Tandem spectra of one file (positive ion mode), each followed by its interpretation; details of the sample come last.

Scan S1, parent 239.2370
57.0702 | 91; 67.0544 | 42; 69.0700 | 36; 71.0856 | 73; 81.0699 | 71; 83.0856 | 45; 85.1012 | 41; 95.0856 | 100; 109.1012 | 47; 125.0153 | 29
Ion formula C16H31O+; adduct and structure open. Class: Fatty Acyls. tR 4 s.
Fragment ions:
57.0702 C4H9+ (loss of C12H22O)
67.0544 C5H7+ (loss of C11H24O)
69.0700 C5H9+ (loss of C11H22O)
71.0856 C5H11+ (loss of C11H20O)
81.0699 C6H9+ (loss of C10H22O)
83.0856 C6H11+ (loss of C10H20O)
85.1012 C6H13+ (loss of C10H18O)
95.0856 C7H11+ (loss of C9H20O)
109.1012 C8H13+ (loss of C8H18O)

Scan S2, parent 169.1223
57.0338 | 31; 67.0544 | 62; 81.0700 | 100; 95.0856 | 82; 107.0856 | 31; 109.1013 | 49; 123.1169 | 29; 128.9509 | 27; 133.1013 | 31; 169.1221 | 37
Ion formula C10H17O2+; adduct and structure open. tR 4 s.
Fragment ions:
57.0338 C3H5O+ (loss of C7H12O)
67.0544 C5H7+ (loss of C5H10O2)
81.0700 C6H9+ (loss of C4H8O2)
95.0856 C7H11+ (loss of C3H6O2)
107.0856 C8H11+ (loss of C2H6O2)
109.1013 C8H13+ (loss of C2H4O2)
123.1169 C9H15+ (loss of CH2O2)
133.1013 C10H13+ (loss of 2 H2O)
169.1221 C10H17O2+ (precursor)

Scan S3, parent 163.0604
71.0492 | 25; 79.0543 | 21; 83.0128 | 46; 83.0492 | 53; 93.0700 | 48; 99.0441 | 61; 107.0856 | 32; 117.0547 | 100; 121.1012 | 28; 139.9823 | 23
Ion formula C6H11O5+; adduct and structure open. tR 6 s.
Fragment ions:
71.0492 C4H7O+ (loss of C2H4O4)
83.0128 C4H3O2+ (loss of C2H8O3)
83.0492 C5H7O+ (loss of CH4O4)
99.0441 C5H7O2+ (loss of CH2O2 + H2O)
117.0547 C5H9O3+ (loss of CH2O2)

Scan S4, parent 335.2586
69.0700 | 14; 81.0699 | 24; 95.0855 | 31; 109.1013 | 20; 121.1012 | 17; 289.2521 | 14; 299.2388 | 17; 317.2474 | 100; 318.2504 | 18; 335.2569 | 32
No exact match. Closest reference: FA 20:3 ([M+H-H2O]+ 289.2526), shifted by +46.0055 (+CH2O2). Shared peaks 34, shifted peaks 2. Ion formula C21H35O3+. The formula is firmer than the structure. tR 7 s.
Fragment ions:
69.0700 C5H9+
81.0699 C6H9+
95.0855 C7H11+
109.1013 C8H13+
121.1012 C9H13+
289.2521 C20H33O+ (loss of CH2O2)
317.2474 C21H33O2+ (loss of H2O)
335.2569 C21H35O3+ (precursor)

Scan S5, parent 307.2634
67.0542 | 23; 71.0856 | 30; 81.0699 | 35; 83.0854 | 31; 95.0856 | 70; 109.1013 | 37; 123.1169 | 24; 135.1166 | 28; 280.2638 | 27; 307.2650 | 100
Ion formula C20H35O2+; adduct and structure open. tR 7 s.
Fragment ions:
67.0542 C5H7+
71.0856 C5H11+
81.0699 C6H9+
83.0854 C6H11+
95.0856 C7H11+
109.1013 C8H13+ (loss of C12H22O2)
123.1169 C9H15+ (loss of C11H20O2)
135.1166 C10H15+ (loss of C10H20O2)
307.2650 C20H35O2+ (precursor)

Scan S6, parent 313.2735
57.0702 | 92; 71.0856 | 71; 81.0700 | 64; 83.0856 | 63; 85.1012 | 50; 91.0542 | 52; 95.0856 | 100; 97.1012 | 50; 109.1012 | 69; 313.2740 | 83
Ion formula C19H37O3+; adduct and structure open. tR 9 s.
Fragment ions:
57.0702 C4H9+
71.0856 C5H11+
81.0700 C6H9+
83.0856 C6H11+
85.1012 C6H13+
91.0542 C7H7+
95.0856 C7H11+
97.1012 C7H13+
109.1012 C8H13+
313.2740 C19H37O3+ (precursor)

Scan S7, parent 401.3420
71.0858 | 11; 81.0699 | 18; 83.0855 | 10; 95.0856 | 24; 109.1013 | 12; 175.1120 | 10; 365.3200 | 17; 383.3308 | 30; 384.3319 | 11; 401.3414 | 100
Ion formula C27H45O2+; adduct and structure open. tR 9 s.
Fragment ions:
71.0858 C5H11+
81.0699 C6H9+
83.0855 C6H11+
95.0856 C7H11+
109.1013 C8H13+
175.1120 C12H15O+
365.3200 C27H41+ (loss of 2 H2O)
383.3308 C27H43O+ (loss of H2O)
401.3414 C27H45O2+ (precursor)

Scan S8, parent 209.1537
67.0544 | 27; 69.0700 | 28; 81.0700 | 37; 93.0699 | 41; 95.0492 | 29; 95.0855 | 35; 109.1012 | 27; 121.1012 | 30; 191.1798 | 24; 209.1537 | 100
Ion formula C13H21O2+; adduct and structure open. tR 11 s.
Fragment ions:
67.0544 C5H7+ (loss of C8H14O2)
69.0700 C5H9+ (loss of C8H12O2)
81.0700 C6H9+ (loss of C7H12O2)
93.0699 C7H9+ (loss of C6H12O2)
95.0492 C6H7O+ (loss of C7H14O)
95.0855 C7H11+ (loss of C6H10O2)
109.1012 C8H13+ (loss of C5H8O2)
121.1012 C9H13+ (loss of C4H8O2)
209.1537 C13H21O2+ (precursor)

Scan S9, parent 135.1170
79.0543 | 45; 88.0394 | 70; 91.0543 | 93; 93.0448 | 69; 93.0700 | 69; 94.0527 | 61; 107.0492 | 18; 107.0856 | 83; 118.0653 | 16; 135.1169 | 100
Ion formula C10H15+; adduct and structure open. Possibly formed in the source. tR 12 s.
Fragment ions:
79.0543 C6H7+ (loss of C4H8)
91.0543 C7H7+ (loss of C3H8)
93.0700 C7H9+ (loss of C3H6)
107.0856 C8H11+ (loss of C2H4)
135.1169 C10H15+ (precursor)

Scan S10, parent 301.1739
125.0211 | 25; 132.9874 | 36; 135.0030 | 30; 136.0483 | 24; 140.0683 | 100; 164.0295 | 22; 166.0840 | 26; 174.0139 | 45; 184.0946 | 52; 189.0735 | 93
Not annotated. tR 19 s.

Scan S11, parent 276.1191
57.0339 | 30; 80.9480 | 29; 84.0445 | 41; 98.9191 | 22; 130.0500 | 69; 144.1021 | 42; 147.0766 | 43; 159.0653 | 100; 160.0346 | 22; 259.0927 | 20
Ion formula C10H18N3O6+; adduct and structure open. tR 23 s.
Fragment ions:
57.0339 C3H5O+
84.0445 C4H6NO+ (loss of C6H12N2O5)
130.0500 C5H8NO3+ (loss of C5H10N2O3)
144.1021 C7H14NO2+ (loss of C3H4N2O4)
147.0766 C5H11N2O3+ (loss of C5H7NO3)
159.0653 C7H11O4+ (loss of C3H7N3O2)
160.0346 C4H6N3O4+ (loss of C6H12O2)
259.0927 C10H15N2O6+ (loss of NH3)

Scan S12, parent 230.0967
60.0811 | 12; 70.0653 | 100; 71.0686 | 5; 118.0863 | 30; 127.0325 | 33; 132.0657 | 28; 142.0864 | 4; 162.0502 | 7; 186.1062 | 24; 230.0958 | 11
Ion formula C9H16N3O2S+; adduct and structure open. Class: Carboxylic acids and derivatives. tR 23 s.
Fragment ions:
60.0811 C3H10N+ (loss of C6H6N2O2S)
70.0653 C4H8N+ (loss of C5H8N2O2S)
118.0863 C5H12NO2+ (loss of C4H4N2S)
127.0325 C5H7N2S+ (loss of C4H9NO2)
142.0864 C7H12NO2+ (loss of C2H4N2S)
186.1062 C8H16N3S+ (loss of CO2)
230.0958 C9H16N3O2S+ (precursor)
Ranked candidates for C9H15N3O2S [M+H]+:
Ergothioneine, C[N+](C)(C)C(Cc1cnc([S-])[nH]1)C(=O)O, p=0.30
something else, p=0.70

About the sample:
Organism or sample type: Baboon
Mass spectrometer: Q Exactive
Preparation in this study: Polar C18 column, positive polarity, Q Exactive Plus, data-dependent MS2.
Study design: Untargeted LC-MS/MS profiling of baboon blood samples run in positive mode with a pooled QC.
Run details: method: Polar C18, positive polarity, Q Exactive Plus, ddMS2; material: blood
Dataset: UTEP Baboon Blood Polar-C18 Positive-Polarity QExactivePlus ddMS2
